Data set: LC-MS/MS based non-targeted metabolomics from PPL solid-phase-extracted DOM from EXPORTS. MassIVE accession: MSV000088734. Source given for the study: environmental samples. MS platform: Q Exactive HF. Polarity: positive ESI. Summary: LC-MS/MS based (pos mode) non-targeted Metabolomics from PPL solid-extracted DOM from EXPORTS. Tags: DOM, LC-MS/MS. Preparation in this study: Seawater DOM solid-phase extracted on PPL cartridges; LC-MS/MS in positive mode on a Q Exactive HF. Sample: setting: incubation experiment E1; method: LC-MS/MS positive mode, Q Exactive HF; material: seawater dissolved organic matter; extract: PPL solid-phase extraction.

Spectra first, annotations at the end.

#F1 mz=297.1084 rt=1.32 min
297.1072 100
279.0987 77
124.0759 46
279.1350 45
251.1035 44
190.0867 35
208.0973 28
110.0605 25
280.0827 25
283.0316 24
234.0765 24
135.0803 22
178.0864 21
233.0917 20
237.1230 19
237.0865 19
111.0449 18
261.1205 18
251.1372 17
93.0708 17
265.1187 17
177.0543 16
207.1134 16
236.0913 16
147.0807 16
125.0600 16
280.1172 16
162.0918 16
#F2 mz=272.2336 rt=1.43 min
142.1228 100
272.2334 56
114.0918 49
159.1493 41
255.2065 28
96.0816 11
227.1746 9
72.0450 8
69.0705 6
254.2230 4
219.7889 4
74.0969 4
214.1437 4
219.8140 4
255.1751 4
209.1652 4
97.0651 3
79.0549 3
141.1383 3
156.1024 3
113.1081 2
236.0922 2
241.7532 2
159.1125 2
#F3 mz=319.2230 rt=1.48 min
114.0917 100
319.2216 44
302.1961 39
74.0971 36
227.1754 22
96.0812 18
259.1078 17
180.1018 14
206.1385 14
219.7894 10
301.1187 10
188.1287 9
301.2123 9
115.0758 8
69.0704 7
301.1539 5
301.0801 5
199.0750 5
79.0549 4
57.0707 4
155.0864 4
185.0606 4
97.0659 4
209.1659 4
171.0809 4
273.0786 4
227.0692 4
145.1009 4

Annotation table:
F1 (297.1084): Composition C13H17N2O6+; not identified further.
Peaks:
93.0708: C7H9+
110.0605: C6H8NO+
111.0449: C6H7O2+
124.0759: C7H10NO+
125.0600: C7H9O2+
135.0803: C9H11O+
147.0807: C10H11O+
162.0918: C10H12NO+
177.0543: C10H9O3+
178.0864: C10H12NO2+
190.0867: C11H12NO2+
207.1134: C11H15N2O2+ loss of C2H2O4
208.0973: C11H14NO3+ loss of C2H3NO3
234.0765: C12H12NO4+ loss of CH5NO2
251.1035: C12H15N2O4+ loss of CH2O2
279.0987: C13H15N2O5+ loss of H2O
280.0827: C13H14NO6+ loss of NH3
297.1072: precursor
F2 (272.2336): Likely formula C14H29N3O2 ([M+H]+, ion C14H30N3O2+). (p = 0.95).
Peaks:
69.0705: C5H9+
72.0450: C3H6NO+
74.0969: C4H12N+
96.0816: C6H10N+
114.0918: C6H12NO+
142.1228: C8H16NO+
159.1493: C8H19N2O+
254.2230: C14H28N3O+ loss of H2O
272.2334: precursor
Chance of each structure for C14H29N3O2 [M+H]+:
CN(C)C(=O)CCCCCNC(=O)CCCCCN (in silico), p=0.10
6-amino-N-[6-(ethylamino)-6-oxohexyl]hexanamide, CCNC(=O)CCCCCNC(=O)CCCCCN, p=0.09
other, p=0.81
F3 (319.2230): Likely formula C15H30N2O5 ([M+H]+, ion C15H31N2O5+). Likely class: Fatty Acyls.
Peaks:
57.0707: C4H9+
69.0704: C5H9+
74.0971: C4H12N+
79.0549: C6H7+
96.0812: C6H10N+
114.0917: C6H12NO+
115.0758: C6H11O2+
155.0864: C12H11+
188.1287: C9H18NO3+
206.1385: C9H20NO4+
227.1754: C12H23N2O2+ loss of C3H8O3
301.2123: C15H29N2O4+ loss of H2O
319.2216: precursor
Chance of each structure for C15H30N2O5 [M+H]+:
NCCCCCC(=O)NCCCCCC(=O)OCC(O)CO (in silico), p=0.21
other, p=0.79
